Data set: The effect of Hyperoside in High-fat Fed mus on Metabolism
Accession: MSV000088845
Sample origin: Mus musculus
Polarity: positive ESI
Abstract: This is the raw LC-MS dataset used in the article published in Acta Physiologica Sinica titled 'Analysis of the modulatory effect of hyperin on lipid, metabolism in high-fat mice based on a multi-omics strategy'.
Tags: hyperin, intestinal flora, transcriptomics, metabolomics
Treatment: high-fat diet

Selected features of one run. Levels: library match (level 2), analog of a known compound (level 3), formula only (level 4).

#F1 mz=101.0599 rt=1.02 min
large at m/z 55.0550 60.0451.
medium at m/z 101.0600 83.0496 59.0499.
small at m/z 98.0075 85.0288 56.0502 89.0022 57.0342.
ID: The ion is C5H9O2+. Confidence 0.90.
Peak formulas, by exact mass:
55.0550 C4H7+ (loss of CH2O2)
57.0342 C3H5O+ (loss of C2H4O)
59.0499 C3H7O+ (loss of C2H2O)
83.0496 C5H7O+ (loss of H2O)
85.0288 C4H5O2+ (loss of CH4)
101.0600 precursor

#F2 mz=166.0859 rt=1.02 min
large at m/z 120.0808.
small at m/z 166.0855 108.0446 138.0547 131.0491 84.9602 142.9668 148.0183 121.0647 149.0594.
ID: The ion is C9H12NO2+. Confidence 1.00.
Peak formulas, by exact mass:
108.0446 C6H6NO+ (loss of C3H6O)
120.0808 C8H10N+ (loss of CH2O2)
131.0491 C9H7O+ (loss of H2O + NH3)
138.0547 C7H8NO2+ (loss of C2H4)
166.0855 precursor

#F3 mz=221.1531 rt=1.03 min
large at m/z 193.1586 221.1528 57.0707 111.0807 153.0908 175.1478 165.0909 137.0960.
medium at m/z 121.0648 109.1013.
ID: The ion is C14H21O2+. Confidence 1.00.
Peak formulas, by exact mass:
57.0707 C4H9+ (loss of C10H12O2)
109.1013 C8H13+ (loss of C6H8O2)
111.0807 C7H11O+ (loss of C7H10O)
121.0648 C8H9O+ (loss of C6H12O)
137.0960 C9H13O+ (loss of C5H8O)
153.0908 C9H13O2+ (loss of C5H8)
165.0909 C10H13O2+ (loss of C4H8)
175.1478 C13H19+ (loss of CH2O2)
193.1586 C13H21O+ (loss of CO)
221.1528 precursor

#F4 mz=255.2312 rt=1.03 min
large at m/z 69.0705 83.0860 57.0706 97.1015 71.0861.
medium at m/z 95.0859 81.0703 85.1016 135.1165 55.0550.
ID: The ion is C16H31O2+. Class: Fatty Acyls. Confidence 1.00.
Peak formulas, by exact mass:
55.0550 C4H7+
57.0706 C4H9+ (loss of C12H22O2)
69.0705 C5H9+ (loss of C11H22O2)
71.0861 C5H11+ (loss of C11H20O2)
81.0703 C6H9+ (loss of C10H22O2)
83.0860 C6H11+ (loss of C10H20O2)
85.1016 C6H13+ (loss of C10H18O2)
95.0859 C7H11+ (loss of C9H20O2)
97.1015 C7H13+ (loss of C9H18O2)
135.1165 C10H15+ (loss of C6H16O2)

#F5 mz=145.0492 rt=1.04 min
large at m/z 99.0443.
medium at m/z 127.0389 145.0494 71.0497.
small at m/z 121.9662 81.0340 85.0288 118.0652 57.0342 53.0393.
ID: The ion is C6H9O4+. Confidence 1.00.
Peak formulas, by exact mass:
71.0497 C4H7O+ (loss of C2H2O3)
81.0340 C5H5O+ (loss of CH2O2 + H2O)
85.0288 C4H5O2+ (loss of C2H4O2)
99.0443 C5H7O2+ (loss of CH2O2)
127.0389 C6H7O3+ (loss of H2O)
145.0494 precursor

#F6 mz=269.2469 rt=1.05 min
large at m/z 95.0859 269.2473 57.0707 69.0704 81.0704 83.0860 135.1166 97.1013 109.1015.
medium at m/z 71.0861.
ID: The ion is C17H33O2+. Confidence 1.00.
Peak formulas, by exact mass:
57.0707 C4H9+
69.0704 C5H9+
71.0861 C5H11+ (loss of C12H22O2)
81.0704 C6H9+ (loss of C11H24O2)
83.0860 C6H11+ (loss of C11H22O2)
95.0859 C7H11+ (loss of C10H22O2)
97.1013 C7H13+ (loss of C10H20O2)
109.1015 C8H13+ (loss of C9H20O2)
135.1166 C10H15+ (loss of C7H18O2)
269.2473 precursor

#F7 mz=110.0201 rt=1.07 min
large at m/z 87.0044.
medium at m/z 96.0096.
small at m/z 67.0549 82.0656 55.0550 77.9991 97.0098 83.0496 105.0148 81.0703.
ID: No confident match or formula.

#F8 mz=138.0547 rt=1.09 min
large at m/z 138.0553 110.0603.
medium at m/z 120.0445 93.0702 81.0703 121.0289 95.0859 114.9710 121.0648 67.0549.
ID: The ion is C7H8NO2+. Confidence 0.99.
Peak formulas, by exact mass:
67.0549 C5H7+ (loss of C2HNO2)
110.0603 C6H8NO+ (loss of CO)
120.0445 C7H6NO+ (loss of H2O)
121.0289 C7H5O2+ (loss of NH3)
138.0553 precursor

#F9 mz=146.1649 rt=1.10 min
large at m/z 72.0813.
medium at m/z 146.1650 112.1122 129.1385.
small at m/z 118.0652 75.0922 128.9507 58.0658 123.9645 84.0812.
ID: [M+H]+ of C7H19N3: spermidine, NCCCCNCCCN. Class: Organonitrogen compounds. Confidence 0.92.
Ranked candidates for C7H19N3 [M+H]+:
spermidine, NCCCCNCCCN: 0.92
not listed: 0.08
Peak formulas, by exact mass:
58.0658 C3H8N+ (loss of C4H12N2)
72.0813 C4H10N+ (*CCCCN)
75.0922 C3H11N2+ (loss of C4H9N)
129.1385 C7H17N2+ (loss of NH3)
146.1650 precursor

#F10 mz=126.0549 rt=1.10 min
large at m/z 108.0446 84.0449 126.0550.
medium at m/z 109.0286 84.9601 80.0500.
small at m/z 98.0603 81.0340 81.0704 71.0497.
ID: C6H8NO2+; most likely C6H7NO2 as [M+H]+. No structure assigned. Confidence 0.90.
Ranked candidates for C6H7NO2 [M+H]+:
4-Aminocatechol, Nc1ccc(O)c(O)c1: 0.06
3-aminobenzene-1,2-diol, Nc1cccc(O)c1O: 0.03
4-aminobenzene-1,3-diol, Nc1ccc(O)cc1O: 0.03
not listed: 0.88
Peak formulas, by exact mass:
71.0497 C4H7O+ (loss of C2HNO)
80.0500 C5H6N+ (loss of CH2O2)
81.0340 C5H5O+ (loss of CH3NO)
84.0449 C4H6NO+ (loss of C2H2O)
98.0603 C5H8NO+ (loss of CO)
108.0446 C6H6NO+ (loss of H2O)
109.0286 C6H5O2+ (loss of NH3)
126.0550 precursor

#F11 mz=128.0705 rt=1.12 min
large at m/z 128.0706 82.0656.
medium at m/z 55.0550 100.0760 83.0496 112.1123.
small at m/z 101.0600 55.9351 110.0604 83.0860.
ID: The ion is C6H10NO2+. Class: Carboxylic acids and derivatives. Confidence 1.00.
Peak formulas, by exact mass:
55.0550 C4H7+ (loss of C2H3NO2)
82.0656 C5H8N+ (loss of CH2O2)
83.0496 C5H7O+ (loss of CH3NO)
100.0760 C5H10NO+ (loss of CO)
101.0600 C5H9O2+ (loss of HCN)
110.0604 C6H8NO+ (loss of H2O)
128.0706 precursor

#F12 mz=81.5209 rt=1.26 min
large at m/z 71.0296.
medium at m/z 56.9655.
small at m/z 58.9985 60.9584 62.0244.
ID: Not annotated.

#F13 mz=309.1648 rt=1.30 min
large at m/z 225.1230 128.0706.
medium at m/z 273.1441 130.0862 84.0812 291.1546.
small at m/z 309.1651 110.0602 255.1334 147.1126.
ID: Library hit: fructosyl-lysine; C12H24N2O7; [M+H]+; C(O)(C(O)CO)C(O)C(=O)CNCCCCC(N)C(=O)O. Belongs to Organic acids and derivatives > Carboxylic acids and derivatives.
Peak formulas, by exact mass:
84.0812 C5H10N+
110.0602 C6H8NO+ (loss of C6H17NO6)
128.0706 C6H10NO2+ (loss of C6H15NO5)
130.0862 C6H12NO2+ (*CCCCC(N)C(=O)O)
147.1126 C6H15N2O2+ (*NCCCCC(N)C(=O)O)
225.1230 C11H17N2O3+ (loss of CH8O4)
255.1334 C12H19N2O4+ (loss of 3 H2O)
273.1441 C12H21N2O5+ (loss of 2 H2O)
291.1546 C12H23N2O6+ (loss of H2O)
309.1651 precursor

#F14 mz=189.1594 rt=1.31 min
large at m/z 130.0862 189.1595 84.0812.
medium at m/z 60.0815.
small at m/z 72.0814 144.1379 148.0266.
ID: The ion is C9H21N2O2+. Class: Carboxylic acids and derivatives. Confidence 1.00.
Peak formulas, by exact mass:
60.0815 C3H10N+ (loss of C6H11NO2)
84.0812 C5H10N+ (loss of C4H11NO2)
130.0862 C6H12NO2+ (loss of C3H9N)
189.1595 precursor

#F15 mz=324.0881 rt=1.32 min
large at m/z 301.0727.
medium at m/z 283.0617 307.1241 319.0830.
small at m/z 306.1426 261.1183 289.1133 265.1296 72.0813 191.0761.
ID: Unknown.

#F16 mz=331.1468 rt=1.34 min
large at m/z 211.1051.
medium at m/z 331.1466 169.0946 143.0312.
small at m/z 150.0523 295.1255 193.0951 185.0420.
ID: C12H24N2NaO7+; most likely C12H24N2O7 as [M+Na]+. No structure assigned. Confidence 0.98.
Ranked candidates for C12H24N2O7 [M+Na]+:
NC(CCCCNC(C=O)C(O)C(O)C(O)CO)C(=O)O: 0.16
NC(CCCCNC1OC(CO)C(O)C(O)C1O)C(=O)O: 0.08
NCCCCC(NC(C=O)C(O)C(O)C(O)CO)C(=O)O (in silico): 0.05
Glucoselysine, NC(CCCCNC1C(O)OC(CO)C(O)C1O)C(=O)O: 0.03
not listed: 0.68
Peak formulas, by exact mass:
143.0312 C4H8NaO4+ (loss of C8H16N2O3)
150.0523 C6H9NNaO2+ (loss of C6H15NO5)
169.0946 C6H14N2NaO2+ (loss of C6H10O5)
211.1051 C8H16N2NaO3+ (loss of C4H8O4)
331.1466 precursor

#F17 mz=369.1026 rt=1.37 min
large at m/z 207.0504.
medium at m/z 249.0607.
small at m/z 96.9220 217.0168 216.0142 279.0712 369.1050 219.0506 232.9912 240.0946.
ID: The ion is C12H23KN2NaO7+. Another ion of the same compound would help confirm this. Confidence 0.95.
Peak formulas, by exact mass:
207.0504 C6H13KN2NaO2+ (loss of C6H10O5)
249.0607 C8H15KN2NaO3+ (loss of C4H8O4)
279.0712 C9H17KN2NaO4+ (loss of C3H6O3)
369.1050 precursor

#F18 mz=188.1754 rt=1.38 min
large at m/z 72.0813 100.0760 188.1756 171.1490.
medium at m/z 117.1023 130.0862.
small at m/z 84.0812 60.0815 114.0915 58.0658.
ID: N1-Acetylspermidine, C9H21N3O, [M+H]+, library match (level 2). SMILES CC(=O)NCCCNCCCCN. Class: Carboximidic acids and derivatives.
Peak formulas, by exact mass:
58.0658 C3H8N+ (loss of C6H14N2O)
72.0813 C4H10N+ (*CCCCN)
84.0812 C5H10N+ (loss of C4H12N2O)
100.0760 C5H10NO+ (*CCCNC(C)=O)
114.0915 C6H12NO+ (loss of C3H10N2)
117.1023 C5H13N2O+ (*NCCCNC(C)=O)
171.1490 C9H19N2O+ (loss of NH3)
188.1756 precursor

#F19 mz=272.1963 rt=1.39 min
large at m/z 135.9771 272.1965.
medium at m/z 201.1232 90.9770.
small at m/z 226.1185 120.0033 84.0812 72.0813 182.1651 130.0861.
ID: No annotation.

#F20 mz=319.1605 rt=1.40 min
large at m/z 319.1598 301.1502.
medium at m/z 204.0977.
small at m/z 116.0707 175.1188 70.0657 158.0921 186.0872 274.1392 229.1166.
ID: C12H23N4O6+; most likely C12H22N4O6 as [M+H]+. No structure assigned. Class: Carboxylic acids and derivatives. Confidence 0.87.
Ranked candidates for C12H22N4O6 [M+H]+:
Imidazolone A, NC(CCCN=C1NC(=O)C(CC(O)C(O)CO)N1)C(=O)O: 0.32
NC1=NC(CC(O)C(O)CO)C(=O)N1CCCC(N)C(=O)O: 0.09
N=C1NC(=O)C(CC(O)C(O)CO)N1CCCC(N)C(=O)O: 0.07
CC1(O)NC(=NCCCC(N)C(=O)O)NC(C)(C(=O)O)C1O: 0.04
not listed: 0.48
Peak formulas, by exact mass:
70.0657 C4H8N+
116.0707 C5H10NO2+
158.0921 C6H12N3O2+ (loss of C6H11NO4)
175.1188 C6H15N4O2+ (loss of C6H8O4)
186.0872 C7H12N3O3+ (loss of C5H11NO3)
204.0977 C7H14N3O4+ (loss of C5H9NO2)
274.1392 C11H20N3O5+ (loss of CH3NO)
301.1502 C12H21N4O5+ (loss of H2O)
319.1598 precursor

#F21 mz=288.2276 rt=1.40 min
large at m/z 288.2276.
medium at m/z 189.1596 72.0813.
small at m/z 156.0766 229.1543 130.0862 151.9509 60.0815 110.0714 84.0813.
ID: The ion is C14H30N3O3+. Class: Carboxylic acids and derivatives. Confidence 0.97.
Ranked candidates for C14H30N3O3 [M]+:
CC(C)C(N)C(=O)NC(CCCC[N+](C)(C)C)C(=O)O (in silico): 0.14
CC(C)C(NC(=O)C(N)CCCC[N+](C)(C)C)C(=O)O (in silico): 0.03
not listed: 0.83
Peak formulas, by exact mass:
60.0815 C3H10N+
72.0813 C4H10N+
84.0813 C5H10N+
110.0714 C5H8N3+ (loss of C9H22O3)
130.0862 C6H12NO2+ (loss of C8H18N2O)
156.0766 C6H10N3O2+ (loss of C8H20O)
189.1596 C9H21N2O2+ (loss of C5H9NO)
229.1543 C11H21N2O3+ (loss of C3H9N)
288.2276 precursor

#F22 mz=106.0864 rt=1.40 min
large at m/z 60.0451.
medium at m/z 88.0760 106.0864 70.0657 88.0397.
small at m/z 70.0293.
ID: The ion is C4H12NO2+. Possibly formed in the source. Confidence 1.00.
Peak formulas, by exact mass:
60.0451 C2H6NO+ (loss of C2H6O)
70.0657 C4H8N+ (loss of 2 H2O)
88.0760 C4H10NO+ (loss of H2O)
106.0864 precursor

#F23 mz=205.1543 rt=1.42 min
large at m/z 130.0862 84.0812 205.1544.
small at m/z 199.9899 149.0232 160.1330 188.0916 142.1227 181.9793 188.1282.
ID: The ion is C9H21N2O3+. Class: Carboxylic acids and derivatives. Confidence 1.00.
Peak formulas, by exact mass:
84.0812 C5H10N+ (loss of C4H11NO3)
130.0862 C6H12NO2+ (loss of C3H9NO)
142.1227 C8H16NO+ (loss of CH5NO2)
160.1330 C8H18NO2+ (loss of CH3NO)
188.1282 C9H18NO3+ (loss of NH3)
205.1544 precursor

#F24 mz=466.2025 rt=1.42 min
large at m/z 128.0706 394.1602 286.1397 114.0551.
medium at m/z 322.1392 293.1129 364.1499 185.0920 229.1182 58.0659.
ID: C18H32N3O11+; most likely C18H31N3O11 as [M+H]+. No structure assigned. Confidence 0.92.
Peak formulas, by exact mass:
58.0659 C3H8N+
114.0551 C5H8NO2+
128.0706 C6H10NO2+
185.0920 C8H13N2O3+
229.1182 C10H17N2O4+
286.1397 C12H20N3O5+ (loss of C6H12O6)
322.1392 C15H20N3O5+ (loss of C3H12O6)
364.1499 C17H22N3O6+ (loss of CH10O5)
394.1602 C18H24N3O7+ (loss of H8O4)

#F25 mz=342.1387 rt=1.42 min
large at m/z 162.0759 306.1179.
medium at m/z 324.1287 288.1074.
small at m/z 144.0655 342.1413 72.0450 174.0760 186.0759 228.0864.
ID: C12H24NO10+; most likely C12H23NO10 as [M+H]+. No structure assigned. Confidence 0.97.
Peak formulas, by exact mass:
72.0450 C3H6NO+
144.0655 C6H10NO3+ (loss of C6H14O7)
162.0759 C6H12NO4+ (loss of C6H12O6)
174.0760 C7H12NO4+ (loss of C5H12O6)
186.0759 C8H12NO4+ (loss of C4H12O6)
228.0864 C10H14NO5+ (loss of C2H10O5)
288.1074 C12H18NO7+ (loss of 3 H2O)
306.1179 C12H20NO8+ (loss of 2 H2O)
324.1287 C12H22NO9+ (loss of H2O)
342.1413 precursor

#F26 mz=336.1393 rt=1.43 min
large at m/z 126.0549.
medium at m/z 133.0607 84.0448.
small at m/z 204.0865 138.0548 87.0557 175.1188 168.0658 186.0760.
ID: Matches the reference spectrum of Aspartylglycosamine. Formula C12H21N3O8, ion [M+H]+, structure CC(=O)NC1C(NC(=O)CC(N)C(=O)O)OC(CO)C(O)C1O. Belongs to Fatty Acyls.
Peak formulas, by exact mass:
84.0448 C4H6NO+
87.0557 C3H7N2O+
126.0549 C6H8NO2+
133.0607 C4H9N2O3+ (*NC(=O)CC(N)C(=O)O)
138.0548 C7H8NO2+ (loss of C5H14N2O6)
168.0658 C8H10NO3+ (loss of C4H12N2O5)
186.0760 C8H12NO4+ (loss of C4H10N2O4)
204.0865 C8H14NO5+ HexNAc oxonium

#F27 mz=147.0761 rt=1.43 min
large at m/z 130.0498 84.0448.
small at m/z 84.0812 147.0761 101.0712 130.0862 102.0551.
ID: [M+H]+, C5H10N2O3, N=C(O)CCC(N)C(=O)O, Glutamine [level 2]. Compound class: Carboxylic acids and derivatives.
Peak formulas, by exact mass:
84.0448 C4H6NO+ (loss of CH5NO2)
101.0712 C4H9N2O+ (loss of CH2O2)
102.0551 C4H8NO2+ (loss of CH3NO)
130.0498 C5H8NO3+ (loss of NH3)
147.0761 precursor

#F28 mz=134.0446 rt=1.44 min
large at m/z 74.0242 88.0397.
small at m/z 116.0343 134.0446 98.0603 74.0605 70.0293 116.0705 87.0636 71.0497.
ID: [M+H]+ of C4H7NO4: Aspartic acid, NC(CC(=O)O)C(=O)O. Class: Carboxylic acids and derivatives. Confidence 0.96.
Ranked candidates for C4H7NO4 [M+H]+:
Aspartic acid, NC(CC(=O)O)C(=O)O: 0.96
not listed: 0.04
Peak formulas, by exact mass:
74.0242 C2H4NO2+ (loss of C2H4O2)
88.0397 C3H6NO2+ (loss of CH2O2)
116.0343 C4H6NO3+ (loss of H2O)
134.0446 precursor

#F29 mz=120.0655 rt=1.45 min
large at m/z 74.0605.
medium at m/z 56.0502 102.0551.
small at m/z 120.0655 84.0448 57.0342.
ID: C4H10NO3+; most likely C4H9NO3 as [M+H]+. No structure assigned. Class: Carboxylic acids and derivatives. Confidence 1.00.
Ranked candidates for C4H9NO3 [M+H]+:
threonine, CC(O)C(N)C(=O)O: 0.16
not listed: 0.84
Peak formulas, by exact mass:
56.0502 C3H6N+ (loss of CH2O2 + H2O)
74.0605 C3H8NO+ (loss of CH2O2)
84.0448 C4H6NO+ (loss of 2 H2O)
102.0551 C4H8NO2+ (loss of H2O)
120.0655 precursor

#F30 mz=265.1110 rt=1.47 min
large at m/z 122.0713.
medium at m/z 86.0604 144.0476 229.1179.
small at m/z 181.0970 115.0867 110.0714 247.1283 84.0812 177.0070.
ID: The ion is C12H17N4OS+. Class: Diazines. Confidence 0.99.
Peak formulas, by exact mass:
84.0812 C5H10N+ (loss of C7H7N3OS)
86.0604 C4H8NO+ (loss of C8H9N3S)
110.0714 C5H8N3+ (loss of C7H9NOS)
115.0867 C5H11N2O+ (loss of C7H6N2S)
122.0713 C6H8N3+ (loss of C6H9NOS)
144.0476 C6H10NOS+ (loss of C6H7N3)
